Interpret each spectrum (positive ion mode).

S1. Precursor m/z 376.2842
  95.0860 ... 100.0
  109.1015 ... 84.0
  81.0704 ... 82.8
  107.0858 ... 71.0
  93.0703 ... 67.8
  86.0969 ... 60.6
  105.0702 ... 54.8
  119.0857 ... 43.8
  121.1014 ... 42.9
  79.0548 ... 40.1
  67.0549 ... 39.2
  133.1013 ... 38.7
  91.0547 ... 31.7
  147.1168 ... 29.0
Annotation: Ion C23H38NO3+, likely [M+H]+ of C23H37NO3; structure open. Class: Carboxylic acids and derivatives. RT 12.2 min.
Annotated peaks: 67.0549 C5H7+; 79.0548 C6H7+; 81.0704 C6H9+; 86.0969 C5H12N+; 91.0547 C7H7+; 93.0703 C7H9+; 95.0860 C7H11+; 105.0702 C8H9+; 107.0858 C8H11+; 109.1015 C8H13+; 119.0857 C9H11+; 121.1014 C9H13+; 133.1013 C10H13+; 147.1168 C11H15+

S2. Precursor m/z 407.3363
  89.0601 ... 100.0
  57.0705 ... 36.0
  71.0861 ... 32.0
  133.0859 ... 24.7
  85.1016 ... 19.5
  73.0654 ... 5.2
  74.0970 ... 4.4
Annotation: Level 2: Laureth-5 | C22H46O6 | [M+H]+ | CCCCCCCCCCCCOCCOCCOCCOCCOCCO The spectrum does not place double bonds or branches. RT 12.2 min.
Annotated peaks: 57.0705 C4H9+; 71.0861 C5H11+; 73.0654 C4H9O+; 85.1016 C6H13+

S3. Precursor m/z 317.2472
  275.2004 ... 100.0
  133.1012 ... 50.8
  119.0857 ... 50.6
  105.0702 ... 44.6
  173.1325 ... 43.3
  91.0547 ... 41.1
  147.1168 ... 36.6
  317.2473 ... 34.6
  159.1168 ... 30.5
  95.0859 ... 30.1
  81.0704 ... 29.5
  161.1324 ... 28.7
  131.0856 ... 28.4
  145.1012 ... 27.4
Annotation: The ion is C21H33O2+. RT 12.2 min.
Annotated peaks: 81.0704 C6H9+; 91.0547 C7H7+; 95.0859 C7H11+; 105.0702 C8H9+; 119.0857 C9H11+; 131.0856 C10H11+; 133.1012 C10H13+; 145.1012 C11H13+; 147.1168 C11H15+; 159.1168 C12H15+; 161.1324 C12H17+; 173.1325 C13H17+; 275.2004 C18H27O2+ (loss of C3H6); 317.2473 C21H33O2+ precursor

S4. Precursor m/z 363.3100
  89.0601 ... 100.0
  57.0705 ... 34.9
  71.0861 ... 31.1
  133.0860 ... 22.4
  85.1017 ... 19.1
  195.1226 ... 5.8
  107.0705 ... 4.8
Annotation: Putatively 3,6,9,12-Tetraoxatetracosan-1-ol (C20H42O5, [M+H]+): CCCCCCCCCCCCOCCOCCOCCOCCO Chain, branch and double-bond positions are not determined. RT 12.2 min.
Annotated peaks: 57.0705 C4H9+; 71.0861 C5H11+; 85.1017 C6H13+; 107.0705 C4H11O3+; 195.1226 C8H19O5+

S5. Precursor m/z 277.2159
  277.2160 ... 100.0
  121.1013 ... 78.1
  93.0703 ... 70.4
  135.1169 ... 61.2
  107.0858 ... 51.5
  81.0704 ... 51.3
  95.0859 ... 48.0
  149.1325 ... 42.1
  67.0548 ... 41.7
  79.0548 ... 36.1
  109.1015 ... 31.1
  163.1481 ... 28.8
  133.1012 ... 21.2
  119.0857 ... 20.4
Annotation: The ion is C18H29O2+. RT 12.2 min.
Annotated peaks: 67.0548 C5H7+; 79.0548 C6H7+; 81.0704 C6H9+; 93.0703 C7H9+; 95.0859 C7H11+; 107.0858 C8H11+; 109.1015 C8H13+; 119.0857 C9H11+; 121.1013 C9H13+; 133.1012 C10H13+; 135.1169 C10H15+; 149.1325 C11H17+; 163.1481 C12H19+; 277.2160 C18H29O2+ precursor

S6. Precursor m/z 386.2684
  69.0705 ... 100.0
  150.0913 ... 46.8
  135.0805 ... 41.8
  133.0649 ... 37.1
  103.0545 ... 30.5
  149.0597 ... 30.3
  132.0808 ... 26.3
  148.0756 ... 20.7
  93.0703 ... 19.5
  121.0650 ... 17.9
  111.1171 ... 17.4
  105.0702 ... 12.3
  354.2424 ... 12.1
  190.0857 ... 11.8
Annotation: The ion is C24H36NO3+. RT 12.2 min.
Annotated peaks: 69.0705 C5H9+; 93.0703 C7H9+; 103.0545 C8H7+; 105.0702 C8H9+; 111.1171 C8H15+; 121.0650 C8H9O+; 132.0808 C9H10N+; 133.0649 C9H9O+; 135.0805 C9H11O+; 148.0756 C9H10NO+; 149.0597 C9H9O2+; 150.0913 C9H12NO+

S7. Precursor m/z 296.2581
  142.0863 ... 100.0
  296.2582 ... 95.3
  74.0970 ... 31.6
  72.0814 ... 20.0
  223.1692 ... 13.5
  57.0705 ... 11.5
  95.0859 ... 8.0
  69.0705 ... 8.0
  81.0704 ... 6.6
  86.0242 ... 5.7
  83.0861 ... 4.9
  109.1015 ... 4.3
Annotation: The ion is C18H34NO2+. Class: Fatty Acyls. RT 12.2 min.
Annotated peaks: 57.0705 C4H9+; 69.0705 C5H9+; 72.0814 C4H10N+; 74.0970 C4H12N+; 81.0704 C6H9+; 83.0861 C6H11+; 86.0242 C3H4NO2+; 95.0859 C7H11+; 109.1015 C8H13+; 142.0863 C7H12NO2+; 223.1692 C14H23O2+ (loss of C4H11N); 296.2582 C18H34NO2+ precursor

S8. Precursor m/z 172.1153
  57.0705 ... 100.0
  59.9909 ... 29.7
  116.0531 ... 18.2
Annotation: Ion C9H18NS+, likely [M+H]+ of C9H17NS; structure open. RT 12.2 min.
Structure candidates for C9H17NS [M+H]+, most likely first: 1-isothiocyanato-2,4,4-trimethylpentane, CC(CN=C=S)CC(C)(C)C, p=0.14; CC(C)CCCCCN=C=S (in silico), p=0.07; 1-isothiocyanatooctane, CCCCCCCCN=C=S, p=0.05; other, p=0.74
Annotated peaks: 57.0705 C4H9+; 59.9909 CH2NS+; 116.0531 C5H10NS+ (loss of C4H8)

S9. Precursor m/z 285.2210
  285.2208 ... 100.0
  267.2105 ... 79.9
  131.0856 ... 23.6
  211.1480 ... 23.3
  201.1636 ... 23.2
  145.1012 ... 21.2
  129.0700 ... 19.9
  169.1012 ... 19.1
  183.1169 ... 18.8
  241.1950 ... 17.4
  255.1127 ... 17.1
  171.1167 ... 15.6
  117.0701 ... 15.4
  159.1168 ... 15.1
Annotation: The ion is C20H29O+. Class: Fatty Acyls. RT 12.2 min.
Annotated peaks: 117.0701 C9H9+; 129.0700 C10H9+; 131.0856 C10H11+; 145.1012 C11H13+; 159.1168 C12H15+; 169.1012 C13H13+; 171.1167 C13H15+; 183.1169 C14H15+; 201.1636 C15H21+ (loss of C5H8O); 211.1480 C16H19+ (loss of C4H10O); 241.1950 C18H25+ (loss of C2H4O); 267.2105 C20H27+ (loss of H2O); 285.2208 C20H29O+ precursor

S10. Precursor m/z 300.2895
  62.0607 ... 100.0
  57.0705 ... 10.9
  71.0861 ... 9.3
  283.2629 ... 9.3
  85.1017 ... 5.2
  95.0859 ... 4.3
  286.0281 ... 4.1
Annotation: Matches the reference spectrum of Palmitoylethanolamide. Formula C18H37NO2, ion [M+H]+, structure CCCCCCCCCCCCCCCC(=O)NCCO. Chain isomers are possible. (Organic acids and derivatives > Carboximidic acids and derivatives). RT 12.3 min.
Annotated peaks: 57.0705 C4H9+; 62.0607 C2H8NO+; 71.0861 C5H11+; 85.1017 C6H13+; 95.0859 C7H11+; 283.2629 C18H35O2+ (loss of NH3)

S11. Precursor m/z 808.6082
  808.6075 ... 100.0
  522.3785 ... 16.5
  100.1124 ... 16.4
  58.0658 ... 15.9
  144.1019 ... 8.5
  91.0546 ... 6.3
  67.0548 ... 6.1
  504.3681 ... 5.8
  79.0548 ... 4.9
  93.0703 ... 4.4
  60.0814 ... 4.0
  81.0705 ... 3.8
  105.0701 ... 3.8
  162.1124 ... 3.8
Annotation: Level 3: DGTS 40:8 | C50H81NO7 | [M+H]+. Sum composition; the individual chains are not resolved. RT 12.3 min.
Annotated peaks: 58.0658 C3H8N+; 67.0548 C5H7+; 79.0548 C6H7+; 81.0705 C6H9+; 91.0546 C7H7+; 93.0703 C7H9+; 100.1124 C6H14N+; 105.0701 C8H9+; 144.1019 C7H14NO2+; 162.1124 C7H16NO3+; 808.6075 C50H82NO7+ precursor

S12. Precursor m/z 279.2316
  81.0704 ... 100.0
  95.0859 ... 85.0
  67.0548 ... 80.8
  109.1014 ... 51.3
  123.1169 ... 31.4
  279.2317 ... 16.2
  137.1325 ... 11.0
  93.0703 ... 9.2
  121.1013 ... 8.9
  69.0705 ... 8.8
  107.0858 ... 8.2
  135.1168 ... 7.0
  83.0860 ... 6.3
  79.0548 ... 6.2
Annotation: The ion is C18H31O2+. RT 12.3 min.
Annotated peaks: 67.0548 C5H7+; 69.0705 C5H9+; 79.0548 C6H7+; 81.0704 C6H9+; 83.0860 C6H11+; 93.0703 C7H9+; 95.0859 C7H11+; 107.0858 C8H11+; 109.1014 C8H13+; 121.1013 C9H13+; 123.1169 C9H15+; 135.1168 C10H15+; 137.1325 C10H17+; 279.2317 C18H31O2+ precursor

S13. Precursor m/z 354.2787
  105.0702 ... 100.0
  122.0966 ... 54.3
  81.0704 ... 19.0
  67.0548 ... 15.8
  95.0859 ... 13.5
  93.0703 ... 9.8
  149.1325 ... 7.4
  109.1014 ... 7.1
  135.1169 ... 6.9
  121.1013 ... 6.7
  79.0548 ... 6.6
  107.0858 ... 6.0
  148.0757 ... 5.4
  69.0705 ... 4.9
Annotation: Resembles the [M+H]+ spectrum of FA 20:4 amide of phenethylamine (m/z 408.3261); the precursor differs by -C4H6. So [M+H]+ of C24H35NO. RT 12.3 min.
Annotated peaks: 67.0548 C5H7+; 69.0705 C5H9+; 79.0548 C6H7+; 81.0704 C6H9+; 93.0703 C7H9+; 95.0859 C7H11+; 105.0702 C8H9+; 107.0858 C8H11+; 109.1014 C8H13+; 121.1013 C9H13+; 122.0966 C8H12N+; 135.1169 C10H15+; 148.0757 C9H10NO+; 149.1325 C11H17+

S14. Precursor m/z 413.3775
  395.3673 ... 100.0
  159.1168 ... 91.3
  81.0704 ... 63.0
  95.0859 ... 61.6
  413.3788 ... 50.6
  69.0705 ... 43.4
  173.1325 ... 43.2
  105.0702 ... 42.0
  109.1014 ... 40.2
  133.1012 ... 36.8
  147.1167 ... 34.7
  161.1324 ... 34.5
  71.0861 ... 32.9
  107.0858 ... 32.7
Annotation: The ion is C29H49O+. Class: Steroids and steroid derivatives. RT 12.3 min.
Annotated peaks: 69.0705 C5H9+; 71.0861 C5H11+; 81.0704 C6H9+; 95.0859 C7H11+; 105.0702 C8H9+; 107.0858 C8H11+; 109.1014 C8H13+; 133.1012 C10H13+; 147.1167 C11H15+; 159.1168 C12H15+; 161.1324 C12H17+; 173.1325 C13H17+; 395.3673 C29H47+ (loss of H2O); 413.3788 C29H49O+ precursor

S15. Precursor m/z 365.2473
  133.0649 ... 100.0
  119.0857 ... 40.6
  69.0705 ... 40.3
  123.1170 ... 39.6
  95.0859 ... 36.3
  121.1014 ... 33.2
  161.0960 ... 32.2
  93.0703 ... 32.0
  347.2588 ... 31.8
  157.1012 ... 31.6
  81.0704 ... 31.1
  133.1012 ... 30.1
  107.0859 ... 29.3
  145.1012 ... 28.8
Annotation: Ion C25H33O2+, likely [M+H]+ of C25H32O2; structure open. Class: Prenol lipids. RT 12.3 min.
Structure candidates for C25H32O2 [M+H]+, most likely first: CC(C=O)=CC=CC=C(C)C=CC=C(C)C=CC1=C(C)C(=O)CCC1(C)C (in silico), p=0.09; CC(C=CC1=C(O)CCCC1(C)C)=CC=CC(C)=Cc1ccc(O)c(C)c1, p=0.04; other, p=0.87
Annotated peaks: 69.0705 C5H9+; 81.0704 C6H9+; 93.0703 C7H9+; 95.0859 C7H11+; 107.0859 C8H11+; 119.0857 C9H11+; 121.1014 C9H13+; 123.1170 C9H15+; 133.0649 C9H9O+; 133.1012 C10H13+; 145.1012 C11H13+; 157.1012 C12H13+; 161.0960 C11H13O+

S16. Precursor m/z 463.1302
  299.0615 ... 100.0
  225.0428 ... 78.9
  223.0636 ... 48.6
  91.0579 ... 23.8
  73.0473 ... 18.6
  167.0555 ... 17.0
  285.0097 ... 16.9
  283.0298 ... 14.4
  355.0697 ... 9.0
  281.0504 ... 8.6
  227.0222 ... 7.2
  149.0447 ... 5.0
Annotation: The ion is C23H22F3N2O3S+. RT 12.4 min.
Annotated peaks: 91.0579 C4H11S+; 283.0298 C15H9NO3S+•; 299.0615 C16H13NO3S+•; 355.0697 C19H10F3N2O2+

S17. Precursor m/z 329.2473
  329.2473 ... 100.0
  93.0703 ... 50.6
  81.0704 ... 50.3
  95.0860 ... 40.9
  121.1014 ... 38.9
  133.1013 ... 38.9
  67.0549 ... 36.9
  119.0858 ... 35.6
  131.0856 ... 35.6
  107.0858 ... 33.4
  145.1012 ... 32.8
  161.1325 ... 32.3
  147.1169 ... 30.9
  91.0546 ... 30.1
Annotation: The ion is C22H33O2+. RT 12.4 min.
Annotated peaks: 67.0549 C5H7+; 81.0704 C6H9+; 91.0546 C7H7+; 93.0703 C7H9+; 95.0860 C7H11+; 107.0858 C8H11+; 119.0858 C9H11+; 121.1014 C9H13+; 131.0856 C10H11+; 133.1013 C10H13+; 145.1012 C11H13+; 147.1169 C11H15+; 161.1325 C12H17+; 329.2473 C22H33O2+ precursor

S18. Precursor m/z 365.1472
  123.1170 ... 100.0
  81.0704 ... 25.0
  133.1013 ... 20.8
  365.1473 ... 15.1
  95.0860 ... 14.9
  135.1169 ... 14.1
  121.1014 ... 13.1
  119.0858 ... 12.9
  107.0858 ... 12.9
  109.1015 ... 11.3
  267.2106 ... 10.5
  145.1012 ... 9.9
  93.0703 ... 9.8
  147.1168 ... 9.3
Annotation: The ion is best explained as C20H30BrO+. RT 12.4 min.
Annotated peaks: 81.0704 C6H9+; 93.0703 C7H9+; 95.0860 C7H11+; 107.0858 C8H11+; 109.1015 C8H13+; 119.0858 C9H11+; 121.1014 C9H13+; 123.1170 C9H15+; 133.1013 C10H13+; 135.1169 C10H15+; 145.1012 C11H13+; 147.1168 C11H15+; 267.2106 C20H27+ (loss of H3BrO); 365.1473 C20H30BrO+ precursor

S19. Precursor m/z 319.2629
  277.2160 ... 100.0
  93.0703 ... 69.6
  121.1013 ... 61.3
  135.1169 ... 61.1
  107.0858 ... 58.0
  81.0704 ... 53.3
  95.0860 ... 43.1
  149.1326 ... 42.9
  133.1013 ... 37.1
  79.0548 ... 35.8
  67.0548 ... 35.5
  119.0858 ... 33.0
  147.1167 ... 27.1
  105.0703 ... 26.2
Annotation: The ion is C21H35O2+. RT 12.4 min.
Annotated peaks: 67.0548 C5H7+; 79.0548 C6H7+; 81.0704 C6H9+; 93.0703 C7H9+; 95.0860 C7H11+; 105.0703 C8H9+; 107.0858 C8H11+; 119.0858 C9H11+; 121.1013 C9H13+; 133.1013 C10H13+; 135.1169 C10H15+; 147.1167 C11H15+; 149.1326 C11H17+; 277.2160 C18H29O2+ (loss of C3H6)

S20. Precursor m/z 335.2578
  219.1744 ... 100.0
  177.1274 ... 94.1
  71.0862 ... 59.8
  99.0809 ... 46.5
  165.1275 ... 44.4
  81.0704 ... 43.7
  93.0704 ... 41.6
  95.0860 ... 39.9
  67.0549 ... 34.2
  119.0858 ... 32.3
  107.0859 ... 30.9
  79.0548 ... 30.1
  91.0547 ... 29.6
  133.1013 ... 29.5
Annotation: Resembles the [M+H-H2O]+ spectrum of FA 18:3;O2 (m/z 293.2111); the precursor differs by +C3H6. Ion formula C21H35O3+. Probably C3H6 more (longer chain); the site is not known. The link is tentative. RT 12.5 min.
Annotated peaks: 67.0549 C5H7+; 79.0548 C6H7+; 81.0704 C6H9+; 91.0547 C7H7+; 93.0704 C7H9+; 95.0860 C7H11+; 99.0809 C6H11O+; 107.0859 C8H11+; 119.0858 C9H11+; 133.1013 C10H13+; 165.1275 C11H17O+; 177.1274 C12H17O+; 219.1744 C15H23O+

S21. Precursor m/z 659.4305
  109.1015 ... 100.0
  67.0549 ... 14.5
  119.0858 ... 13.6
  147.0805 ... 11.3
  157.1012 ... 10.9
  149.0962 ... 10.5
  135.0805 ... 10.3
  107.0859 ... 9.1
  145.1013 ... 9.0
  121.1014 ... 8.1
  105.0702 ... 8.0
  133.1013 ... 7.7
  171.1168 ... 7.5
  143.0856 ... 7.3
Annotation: Putatively Fucoxanthin (C42H58O6, [M+H]+): CC(=O)OC1CC(C)(C)C(=C=CC(C)=CC=CC(C)=CC=CC=C(C)C=CC=C(C)C(=O)CC23OC2(C)CC(O)CC3(C)C)C(C)(O)C1. Belongs to Prenol lipids. RT 12.5 min.
Annotated peaks: 67.0549 C5H7+; 105.0702 C8H9+; 107.0859 C8H11+; 109.1015 C8H13+; 119.0858 C9H11+; 121.1014 C9H13+; 133.1013 C10H13+; 135.0805 C9H11O+; 143.0856 C11H11+; 145.1013 C11H13+; 147.0805 C10H11O+; 149.0962 C10H13O+; 157.1012 C12H13+; 171.1168 C13H15+

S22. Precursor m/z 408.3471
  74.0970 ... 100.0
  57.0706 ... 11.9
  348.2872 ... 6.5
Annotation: The ion is C25H46NO3+. Class: Steroids and steroid derivatives. RT 12.5 min.
Annotated peaks: 57.0706 C4H9+

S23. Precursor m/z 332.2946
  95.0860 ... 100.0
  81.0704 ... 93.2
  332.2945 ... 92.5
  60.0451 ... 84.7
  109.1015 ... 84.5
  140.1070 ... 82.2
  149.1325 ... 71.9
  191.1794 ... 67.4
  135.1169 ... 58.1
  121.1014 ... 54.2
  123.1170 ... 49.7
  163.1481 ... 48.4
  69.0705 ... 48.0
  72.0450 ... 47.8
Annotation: The ion is C22H38NO+. RT 12.5 min.
Annotated peaks: 60.0451 C2H6NO+; 69.0705 C5H9+; 72.0450 C3H6NO+; 81.0704 C6H9+; 95.0860 C7H11+; 109.1015 C8H13+; 121.1014 C9H13+; 123.1170 C9H15+; 135.1169 C10H15+; 140.1070 C8H14NO+; 149.1325 C11H17+; 163.1481 C12H19+; 191.1794 C14H23+; 332.2945 C22H38NO+ precursor

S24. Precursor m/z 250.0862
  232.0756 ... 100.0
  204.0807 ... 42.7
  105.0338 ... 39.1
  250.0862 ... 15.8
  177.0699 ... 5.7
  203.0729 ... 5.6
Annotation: The ion is C16H12NO2+. RT 12.5 min.
Annotated peaks: 105.0338 C7H5O+; 177.0699 C14H9+ (loss of C2H3NO2); 204.0807 C15H10N+ (loss of CH2O2); 232.0756 C16H10NO+ (loss of H2O); 250.0862 C16H12NO2+ precursor

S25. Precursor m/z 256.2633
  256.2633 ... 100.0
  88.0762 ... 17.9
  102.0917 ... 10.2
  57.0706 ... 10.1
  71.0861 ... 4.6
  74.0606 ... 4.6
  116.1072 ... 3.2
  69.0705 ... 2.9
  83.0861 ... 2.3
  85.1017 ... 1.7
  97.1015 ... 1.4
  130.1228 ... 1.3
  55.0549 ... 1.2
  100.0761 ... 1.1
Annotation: Putatively Palmitamide (C16H33NO, [M+H]+): C(CCC)CCCCCCCCCCCC(N)=O Chain, branch and double-bond positions are not determined. RT 12.5 min.
Annotated peaks: 55.0549 C4H7+; 57.0706 C4H9+; 69.0705 C5H9+; 71.0861 C5H11+; 74.0606 C3H8NO+; 83.0861 C6H11+; 85.1017 C6H13+; 88.0762 C4H10NO+; 97.1015 C7H13+; 100.0761 C5H10NO+; 102.0917 C5H12NO+; 116.1072 C6H14NO+; 130.1228 C7H16NO+; 256.2633 C16H34NO+ precursor

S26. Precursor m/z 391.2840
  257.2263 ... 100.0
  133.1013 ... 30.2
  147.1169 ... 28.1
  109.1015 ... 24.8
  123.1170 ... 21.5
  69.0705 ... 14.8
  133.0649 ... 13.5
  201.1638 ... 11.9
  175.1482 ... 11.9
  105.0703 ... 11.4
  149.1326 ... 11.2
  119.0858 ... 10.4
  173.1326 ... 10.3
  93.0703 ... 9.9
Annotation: The ion is C24H39O4+. RT 12.5 min.
Annotated peaks: 69.0705 C5H9+; 93.0703 C7H9+; 105.0703 C8H9+; 109.1015 C8H13+; 119.0858 C9H11+; 123.1170 C9H15+; 133.0649 C9H9O+; 133.1013 C10H13+; 147.1169 C11H15+; 149.1326 C11H17+; 173.1326 C13H17+; 175.1482 C13H19+; 201.1638 C15H21+; 257.2263 C19H29+

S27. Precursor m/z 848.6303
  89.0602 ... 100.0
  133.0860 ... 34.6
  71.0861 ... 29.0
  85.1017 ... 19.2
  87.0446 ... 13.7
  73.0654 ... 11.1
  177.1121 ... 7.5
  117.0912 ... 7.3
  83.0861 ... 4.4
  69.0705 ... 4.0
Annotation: Ion C42H90NO15+, likely [M+NH4]+ of C42H86O15; structure open. RT 12.5 min.
Structure candidates for C42H86O15 [M+NH4]+, most likely first: CCCCCCCCCCCCCCOCCOCCOCCOCCOCCOCCOCCOCCOCCOCCOCCOCCOCCOCCO, p=0.30; other, p=0.70
Annotated peaks: 69.0705 C5H9+; 71.0861 C5H11+; 73.0654 C4H9O+; 83.0861 C6H11+; 85.1017 C6H13+; 87.0446 C4H7O2+; 89.0602 C4H9O2+; 117.0912 C6H13O2+; 133.0860 C6H13O3+; 177.1121 C8H17O4+

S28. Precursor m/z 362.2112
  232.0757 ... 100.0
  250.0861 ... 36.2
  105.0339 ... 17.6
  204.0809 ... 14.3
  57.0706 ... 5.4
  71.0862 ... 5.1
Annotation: Octocrylene, C24H27NO2, [M+H]+, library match (level 2). SMILES CCCCC(CC)COC(=O)C(C#N)=C(c1ccccc1)c1ccccc1 Stereochemistry is not determined. Compound class: Benzenoids > Benzene and substituted derivatives. RT 12.5 min.
Annotated peaks: 57.0706 C4H9+ (piece *CCCC); 71.0862 C5H11+; 105.0339 C7H5O+; 204.0809 C15H10N+ (piece *C(C#N)=C(c1ccccc1)c1ccccc1); 232.0757 C16H10NO+ (piece *C(=O)C(C#N)=C(c1ccccc1)c1ccccc1); 250.0861 C16H12NO2+ (piece *OC(=O)C(C#N)=C(c1ccccc1)c1ccccc1)

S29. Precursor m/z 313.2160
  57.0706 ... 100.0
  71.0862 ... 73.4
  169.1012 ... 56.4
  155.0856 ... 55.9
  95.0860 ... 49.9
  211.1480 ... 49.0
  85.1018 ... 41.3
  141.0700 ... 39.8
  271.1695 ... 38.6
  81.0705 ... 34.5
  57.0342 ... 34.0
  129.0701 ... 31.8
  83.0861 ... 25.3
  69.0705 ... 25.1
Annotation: The ion is C21H29O2+. RT 12.5 min.
Annotated peaks: 57.0342 C3H5O+; 57.0706 C4H9+; 69.0705 C5H9+; 71.0862 C5H11+; 81.0705 C6H9+; 83.0861 C6H11+; 85.1018 C6H13+; 95.0860 C7H11+; 129.0701 C10H9+; 141.0700 C11H9+; 155.0856 C12H11+; 169.1012 C13H13+; 211.1480 C16H19+; 271.1695 C18H23O2+ (loss of C3H6)

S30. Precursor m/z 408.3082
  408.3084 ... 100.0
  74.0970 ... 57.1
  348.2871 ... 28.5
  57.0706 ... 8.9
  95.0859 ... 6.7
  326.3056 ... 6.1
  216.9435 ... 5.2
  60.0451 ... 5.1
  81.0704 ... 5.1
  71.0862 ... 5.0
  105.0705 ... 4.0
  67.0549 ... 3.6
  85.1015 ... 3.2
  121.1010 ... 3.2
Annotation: Ion C22H43NNaO4+, likely [M+Na]+ of C22H43NO4; structure open. Class: Carboxylic acids and derivatives. This ion alone may not settle the call. RT 12.5 min.
Annotated peaks: 57.0706 C4H9+; 60.0451 C2H6NO+; 67.0549 C5H7+; 71.0862 C5H11+; 74.0970 C4H12N+; 81.0704 C6H9+; 85.1015 C6H13+; 95.0859 C7H11+; 105.0705 C8H9+; 121.1010 C9H13+; 326.3056 C20H40NO2+ (loss of C2H3NaO2); 408.3084 C22H43NNaO4+ precursor

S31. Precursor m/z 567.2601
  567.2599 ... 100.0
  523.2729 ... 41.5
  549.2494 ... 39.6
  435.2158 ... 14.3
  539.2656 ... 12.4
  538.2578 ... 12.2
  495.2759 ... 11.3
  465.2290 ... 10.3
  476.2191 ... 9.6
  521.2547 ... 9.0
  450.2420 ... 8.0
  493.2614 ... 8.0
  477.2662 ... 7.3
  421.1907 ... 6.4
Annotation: Ion C33H35N4O5+, likely [M+H]+ of C33H34N4O5; structure open. Class: Tetrapyrroles and derivatives. RT 12.5 min.
Structure candidates for C33H34N4O5 [M+H]+, most likely first: C=Cc1c2[nH]c(c1C)C=C1NC(=C3c4[nH]c(c(C)c4C(=O)C3C(=O)O)C=c3[nH]c(c(C)c3C)=C2)C(CCC(=O)O)C1C, p=0.08; C=CC1=c2cc(C)c([nH]2)=Cc2[nH]c(c(CCC(=O)O)c2C)C=c2[nH]c(c(C)c2CCC(=O)O)=C(C=O)c2cc(C)c1[nH]2, p=0.04; other, p=0.88
Annotated peaks: 435.2158 C25H29N3O4+•; 465.2290 C29H29N4O2+; 476.2191 C27H30N3O5+ (loss of C6H5N); 477.2662 C31H33N4O+ (loss of C2H2O4); 493.2614 C31H33N4O2+ (loss of C2H2O3); 495.2759 C31H35N4O2+ (loss of C2O3); 521.2547 C32H33N4O3+ (loss of CH2O2); 523.2729 C32H35N4O3+ (loss of CO2); 538.2578 C32H34N4O4+•; 539.2656 C32H35N4O4+ (loss of CO); 549.2494 C33H33N4O4+ (loss of H2O); 567.2599 C33H35N4O5+ precursor

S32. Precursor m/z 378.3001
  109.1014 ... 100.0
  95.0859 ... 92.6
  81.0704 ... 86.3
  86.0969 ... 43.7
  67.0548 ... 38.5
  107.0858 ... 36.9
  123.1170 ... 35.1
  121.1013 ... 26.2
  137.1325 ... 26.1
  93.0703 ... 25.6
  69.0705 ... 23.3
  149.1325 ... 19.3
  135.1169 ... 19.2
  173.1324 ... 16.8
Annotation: The ion is C23H40NO3+. Class: Prenol lipids. RT 12.6 min.
Annotated peaks: 67.0548 C5H7+; 69.0705 C5H9+; 81.0704 C6H9+; 86.0969 C5H12N+; 93.0703 C7H9+; 95.0859 C7H11+; 107.0858 C8H11+; 109.1014 C8H13+; 121.1013 C9H13+; 123.1170 C9H15+; 135.1169 C10H15+; 137.1325 C10H17+; 149.1325 C11H17+; 173.1324 C13H17+

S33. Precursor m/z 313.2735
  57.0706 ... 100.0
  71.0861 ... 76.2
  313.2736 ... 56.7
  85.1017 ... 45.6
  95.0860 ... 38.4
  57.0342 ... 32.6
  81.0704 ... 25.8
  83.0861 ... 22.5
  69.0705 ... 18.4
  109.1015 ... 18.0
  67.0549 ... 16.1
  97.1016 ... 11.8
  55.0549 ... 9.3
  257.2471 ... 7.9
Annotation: Lipid MG 16:0 (C19H38O4, [M+H-H2O]+); chains and positions are not fixed. RT 12.6 min.
Annotated peaks: 55.0549 C4H7+; 57.0342 C3H5O+; 57.0706 C4H9+; 67.0549 C5H7+; 69.0705 C5H9+; 71.0861 C5H11+; 81.0704 C6H9+; 83.0861 C6H11+; 85.1017 C6H13+; 95.0860 C7H11+; 97.1016 C7H13+; 109.1015 C8H13+; 313.2736 C19H37O3+ precursor

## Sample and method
Organism: Rivularia sp.
Mass spectrometer: Q Exactive HF
Material: cyanobacterial biofilm crude extract
Study: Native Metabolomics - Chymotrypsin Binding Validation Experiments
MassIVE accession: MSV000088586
